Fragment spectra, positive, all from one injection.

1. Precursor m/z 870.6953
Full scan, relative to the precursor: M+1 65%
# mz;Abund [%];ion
86.0958;4.5;C5H12N+
184.0721;100.0;C5H15NO4P+
573.4845;3.3;
870.6923;2.7;C50H97NO8P+ (precursor)
Identity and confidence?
Fragments are those of a phosphatidylcholine. Mass fits PC 42:2, C50H96NO8P, as [M+H]+. Only the total of carbons and double bonds is known. RT = 17.0 min Energy setting: 27.

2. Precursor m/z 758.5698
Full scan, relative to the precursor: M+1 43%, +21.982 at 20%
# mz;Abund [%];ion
86.0958;3.1;
184.0721;100.0;C5H15NO4P+
758.5662;2.2;C42H81NO8P+ (precursor)
Annotation?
Fragments are those of a phosphatidylcholine. Mass fits PC 34:2, C42H80NO8P, as [M+H]+. RT = 17.0 min Energy setting: 27.

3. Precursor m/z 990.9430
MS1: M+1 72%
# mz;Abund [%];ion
81.0694;7.1;C6H9+
83.0848;5.0;C6H11+
95.0847;12.6;C7H11+
97.1004;8.5;C7H13+
109.1003;11.7;C8H13+
111.1159;4.2;C8H15+
121.1004;3.3;
123.1156;4.6;C9H15+
135.0724;2.8;
135.1158;5.3;C10H15+
137.1314;4.5;C10H17+
175.8971;3.4;
175.9618;3.2;
226.9497;5.3;
254.1691;3.7;
265.2507;9.5;C18H33O+
267.2670;4.5;C18H35O+
341.0902;3.3;
409.8145;3.5;
409.9852;3.5;
463.2265;3.2;
577.5157;40.4;C37H69O4+
601.1064;3.5;
604.5314;5.5;
605.5460;79.5;C39H73O4+
615.8766;3.5;
633.5754;10.6;C41H77O4+
661.6083;13.4;C43H81O4+
689.6402;62.5;C45H85O4+
690.6407;5.8;
691.6552;100.0;C45H87O4+
717.6702;34.7;C47H89O4+
719.6851;4.4;C47H91O4+
Identity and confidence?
triacylglycerol; TG 60:1; C63H120O6; [M+NH4]+. RT = 17.0 min Energy setting: 27.

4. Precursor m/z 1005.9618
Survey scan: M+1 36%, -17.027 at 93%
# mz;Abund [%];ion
83.0852;13.1;C6H11+
92.0020;12.4;
95.0849;18.6;C7H11+
151.9329;12.2;
191.1514;13.4;
248.7660;13.0;
254.1723;13.3;C14H24NO3+
331.7865;12.2;
409.3916;18.2;
460.7859;12.9;
577.5120;20.7;
578.5204;35.2;
605.5459;21.5;
606.5498;24.5;
613.5795;14.1;C37H77N2O4+
634.5803;25.7;
704.6553;28.8;C45H86NO4+
705.6713;43.3;C46H89O4+
706.6737;100.0;
732.6905;65.3;
746.7016;16.6;C48H92NO4+
787.2841;12.9;
What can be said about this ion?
Composition C63H125N2O6+; not identified further. This ion alone may not settle the call. Confidence 0.93. RT = 17.0 min Energy setting: 27.

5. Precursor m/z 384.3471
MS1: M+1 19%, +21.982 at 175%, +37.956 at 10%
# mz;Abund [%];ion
81.0693;13.2;C6H9+
83.0851;15.0;C6H11+
85.1007;6.4;C6H13+
95.0851;20.6;C7H11+
97.0642;6.3;C6H9O+
97.1007;25.6;C7H13+
100.0750;7.8;C5H10NO+
107.0849;7.0;C8H11+
109.1007;17.1;C8H13+
111.0796;9.4;C7H11O+
111.1161;15.0;C8H15+
114.0906;10.0;C6H12NO+
121.1004;10.3;C9H13+
123.1160;9.6;C9H15+
125.0952;7.5;C8H13O+
125.1317;7.0;C9H17+
128.1060;8.3;C7H14NO+
135.1159;20.1;C10H15+
139.1112;5.1;C9H15O+
149.1314;13.5;C11H17+
153.1262;5.3;C10H17O+
156.1375;5.5;C9H18NO+
163.1469;12.2;C12H19+
177.1626;7.6;C13H21+
184.1676;3.6;
191.1779;3.5;
205.1940;4.6;C15H25+
220.7633;3.4;
233.2268;3.7;
240.2300;3.9;
265.2526;3.7;
282.2766;4.5;C18H36NO+
303.3027;39.5;C22H39+
321.3129;47.4;C22H41O+
338.3159;4.5;
338.3393;100.0;C22H44NO+
What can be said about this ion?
Likely formula C23H45NO3 ([M+H]+, ion C23H46NO3+). Confidence 0.97. RT = 17.0 min Energy setting: 27.
Structure candidates for C23H45NO3 [M+H]+, most likely first: 23-amino-23-oxotricosanoic acid, NC(=O)CCCCCCCCCCCCCCCCCCCCCC(=O)O: 14% | other: 86%

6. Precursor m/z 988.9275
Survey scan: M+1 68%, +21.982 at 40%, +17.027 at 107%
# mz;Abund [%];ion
88.0328;5.4;
95.0850;9.1;C7H11+
109.1007;5.6;C8H13+
170.1566;6.8;
177.1582;5.5;
226.9503;5.7;
265.2521;8.0;C18H33O+
271.9124;5.4;
282.0235;7.4;
397.2637;6.0;
410.0429;7.7;
503.9790;5.7;
575.4991;8.2;C37H67O4+
603.5302;68.4;C39H71O4+
687.6235;22.7;C45H83O4+
689.6392;100.0;C45H85O4+
691.6567;33.8;C45H87O4+
967.8421;6.8;
Which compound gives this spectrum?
triacylglycerol; TG 60:2; C63H118O6; [M+NH4]+. Sum composition; the individual chains are not resolved. RT = 17.0 min Energy setting: 27.

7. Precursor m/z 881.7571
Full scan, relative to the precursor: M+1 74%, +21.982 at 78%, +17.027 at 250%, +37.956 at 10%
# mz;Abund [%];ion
97.9707;2.6;
149.0942;2.4;
467.0887;2.7;
577.5165;6.3;
580.5336;3.8;
599.4971;12.6;
603.5323;3.7;
625.5120;8.0;C39H70NaO4+
687.6987;3.3;
875.0992;2.8;
881.7495;100.0;C55H102NaO6+ (precursor)
Identity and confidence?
Likely formula C55H102O6 ([M+Na]+, ion C55H102NaO6+). Class: Glycerolipids. Confidence 0.95. RT = 17.0 min Energy setting: 27.

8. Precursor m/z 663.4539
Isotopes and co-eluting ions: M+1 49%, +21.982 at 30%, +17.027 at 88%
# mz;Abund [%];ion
383.1382;2.7;C22H24O4P+
439.2005;15.5;C26H32O4P+
495.2625;100.0;C30H40O4P+
551.3250;67.6;C34H48O4P+
607.3873;26.3;C38H56O4P+
663.4506;3.5;C42H64O4P+ (precursor)
Identity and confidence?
C42H63O4P, seen as [M+H]+. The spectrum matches Tris(2,4-di-tert-butylphenyl)phosphate, CC(C)(C)c1ccc(OP(=O)(Oc2ccc(C(C)(C)C)cc2C(C)(C)C)Oc2ccc(C(C)(C)C)cc2C(C)(C)C)c(C(C)(C)C)c1 (MSI level 2). (Organic phosphoric acids and derivatives). RT = 17.0 min Energy setting: 27.

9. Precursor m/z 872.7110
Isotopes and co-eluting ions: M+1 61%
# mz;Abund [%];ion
86.0960;3.1;
184.0721;100.0;C5H15NO4P+
263.2350;2.2;
575.4998;25.2;C37H67O4+
599.4990;11.7;
872.7023;2.1;C50H99NO8P+ (precursor)
Annotation?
Level 3: PC 42:1 | C50H98NO8P | [M+H]+. RT = 17.0 min Energy setting: 27.

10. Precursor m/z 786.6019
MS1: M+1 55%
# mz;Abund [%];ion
86.0958;2.3;
184.0721;100.0;C5H15NO4P+
185.0756;2.4;
786.5944;2.3;C44H85NO8P+ (precursor)
What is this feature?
Composition C44H85NO8P+; not identified further. Class: Glycerophospholipids. Confidence 1.00. RT = 17.1 min Energy setting: 27.

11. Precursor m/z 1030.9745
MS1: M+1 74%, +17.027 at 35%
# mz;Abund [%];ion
97.1007;15.3;C7H13+
108.9708;13.8;
128.9063;12.9;
149.9315;13.7;
168.9244;14.6;
184.2051;13.3;C12H26N+
240.2810;14.1;
277.0768;14.8;
322.1109;15.3;
327.1266;13.8;
336.8570;14.6;
409.9549;16.7;
444.4417;14.8;C27H58NO3+
569.1507;14.6;
575.4998;54.2;C37H67O4+
603.5349;31.6;C39H71O4+
731.6888;67.7;C48H91O4+
733.7039;100.0;C48H93O4+
757.7029;60.4;C50H93O4+
904.4540;16.7;
948.9628;16.6;C62H126NO4+
Annotation?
Tentative composition C66H128NO6+. RT = 17.1 min Energy setting: 27.

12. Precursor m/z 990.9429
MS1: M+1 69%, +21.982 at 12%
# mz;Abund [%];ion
81.0695;9.3;C6H9+
83.0853;7.2;C6H11+
95.0853;12.5;C7H11+
97.1008;11.4;C7H13+
109.1008;13.1;C8H13+
135.1165;8.1;C10H15+
137.1315;5.8;C10H17+
142.8548;5.1;
196.2534;4.7;
265.2518;15.2;C18H33O+
407.4233;6.9;C28H55O+
407.4512;8.3;
424.4606;5.2;
427.7346;6.5;
577.5163;35.9;C37H69O4+
605.5463;83.9;C39H73O4+
633.5811;15.8;C41H77O4+
661.6115;11.2;C43H81O4+
689.6403;62.6;C45H85O4+
689.6930;5.6;
690.6429;6.9;
691.6554;100.0;C45H87O4+
717.6713;35.4;C47H89O4+
719.6879;7.5;C47H91O4+
804.8511;7.0;C54H110NO2+
Best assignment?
Level 3: TG 60:1 | C63H120O6 | [M+NH4]+. Only the total of carbons and double bonds is known. RT = 17.1 min Energy setting: 27.

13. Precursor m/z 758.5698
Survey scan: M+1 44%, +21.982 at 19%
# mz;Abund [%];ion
184.0722;100.0;C5H15NO4P+
Annotation?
Lipid PC 34:2 (C42H80NO8P, [M+H]+); chains and positions are not fixed. Confidence 0.99. RT = 17.1 min Energy setting: 27.

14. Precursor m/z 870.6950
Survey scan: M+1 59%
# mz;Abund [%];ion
86.0959;2.5;
184.0722;100.0;C5H15NO4P+
573.4823;2.6;
Which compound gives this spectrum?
Fragments are those of a phosphatidylcholine. Mass fits PC 42:2, C50H96NO8P, as [M+H]+. Only the total of carbons and double bonds is known. RT = 17.1 min Energy setting: 27.

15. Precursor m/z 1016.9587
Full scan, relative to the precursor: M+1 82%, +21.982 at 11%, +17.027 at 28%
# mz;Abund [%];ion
95.0855;13.5;C7H11+
97.1008;16.5;C7H13+
162.1580;12.4;
299.2018;11.3;
409.1831;11.3;
409.2114;19.8;
492.7413;11.8;
575.4998;57.2;C37H67O4+
603.5334;42.4;C39H71O4+
631.5650;39.4;C41H75O4+
636.8702;12.9;
687.6262;24.7;C45H83O4+
717.6718;100.0;C47H89O4+
719.6860;99.1;C47H91O4+
743.6894;47.9;C49H91O4+
809.9601;12.3;
874.8805;12.8;
985.1071;14.3;
Identity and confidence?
Lipid: TG 62:2 (C65H122O6, [M+NH4]+). RT = 17.1 min Energy setting: 27.

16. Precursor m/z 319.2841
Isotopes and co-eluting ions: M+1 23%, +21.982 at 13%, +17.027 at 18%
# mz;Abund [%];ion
83.0849;30.3;C6H11+
85.1008;71.8;C6H13+
87.0799;8.9;C5H11O+
89.0591;10.7;
97.1006;17.2;C7H13+
103.0748;100.0;C5H11O2+
119.8658;6.5;
133.1245;7.0;
139.1474;10.5;C10H19+
161.0951;11.0;
203.1055;7.5;
219.1728;19.4;
315.3208;7.4;
Identity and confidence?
Likely formula C18H38O4 ([M+H]+, ion C18H39O4+). Class: Organooxygen compounds. Confidence 0.93. RT = 17.1 min Energy setting: 27.
Structure candidates for C18H38O4 [M+H]+, most likely first: 1-[2-[2-(2-methoxyethoxy)ethoxy]ethoxy]undecane, CCCCCCCCCCCOCCOCCOCCOC: 11% | other: 89%

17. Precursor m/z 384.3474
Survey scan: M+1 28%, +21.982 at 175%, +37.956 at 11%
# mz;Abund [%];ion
81.0692;11.4;C6H9+
83.0851;15.1;C6H11+
85.1006;6.5;C6H13+
95.0850;17.6;C7H11+
97.0642;7.2;C6H9O+
97.1008;25.8;C7H13+
100.0749;6.9;C5H10NO+
109.1003;10.7;C8H13+
111.0796;7.1;C7H11O+
111.1165;15.1;C8H15+
111.1198;3.3;
114.0905;6.9;C6H12NO+
121.1003;10.5;C9H13+
123.1158;8.8;C9H15+
125.0951;4.7;C8H13O+
125.1318;5.3;C9H17+
128.1059;7.0;C7H14NO+
135.1160;14.4;C10H15+
139.1103;4.8;C9H15O+
142.1217;6.3;C8H16NO+
149.1317;18.1;C11H17+
153.1262;5.2;C10H17O+
156.1370;6.3;C9H18NO+
163.1467;9.2;C12H19+
170.1522;3.9;
177.1624;6.2;C13H21+
184.1679;4.5;C11H22NO+
191.1776;6.3;C14H23+
198.1842;4.1;C12H24NO+
247.2396;3.6;
259.7411;3.5;
268.2613;4.0;
282.2764;3.5;
303.3021;39.0;C22H39+
321.3126;49.6;C22H41O+
338.3394;100.0;C22H44NO+
Which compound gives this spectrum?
Likely formula C23H45NO3 ([M+H]+, ion C23H46NO3+). Confidence 0.93. RT = 17.1 min Energy setting: 27.

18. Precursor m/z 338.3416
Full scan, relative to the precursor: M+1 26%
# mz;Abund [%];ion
81.0695;44.6;C6H9+
83.0851;57.1;C6H11+
85.1006;21.3;C6H13+
86.0593;11.7;C4H8NO+
95.0851;65.6;C7H11+
97.0641;23.7;C6H9O+
97.1007;96.6;C7H13+
100.0749;24.7;C5H10NO+
107.0484;22.1;
107.0848;21.2;C8H11+
109.1006;37.5;C8H13+
111.0797;28.0;C7H11O+
111.1162;45.2;C8H15+
114.0907;34.4;C6H12NO+
121.1004;40.6;C9H13+
123.1162;28.9;C9H15+
125.0953;20.9;C8H13O+
125.1316;17.6;C9H17+
128.1059;18.5;C7H14NO+
135.1161;55.4;C10H15+
137.1315;16.0;C10H17+
139.1106;12.1;C9H15O+
142.1217;10.2;C8H16NO+
149.0589;70.7;
149.1317;45.6;C11H17+
153.1263;13.3;C10H17O+
156.1375;10.5;C9H18NO+
163.1470;30.9;C12H19+
167.0692;28.3;
167.1420;9.8;C11H19O+
170.1527;10.8;C10H20NO+
177.1626;12.4;C13H21+
205.1932;10.3;
303.3023;58.8;C22H39+
321.3129;59.2;C22H41O+
338.3396;100.0;C22H44NO+ (precursor)
Which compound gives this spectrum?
Composition C22H44NO+; not identified further. Class: Fatty Acyls. May be an in-source fragment. Confidence 1.00. RT = 17.2 min Energy setting: 27.

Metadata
Sample origin: Helicoverpa armigera
MS platform: Thermo Fusion Tribrid Orbitrap
Material: whole larvae
Treatment: artificial diet (control)
Method: positive mode
Time: early response (0.5-6 h)
Medium: artificial diet
Run details: sample source: Early
Study: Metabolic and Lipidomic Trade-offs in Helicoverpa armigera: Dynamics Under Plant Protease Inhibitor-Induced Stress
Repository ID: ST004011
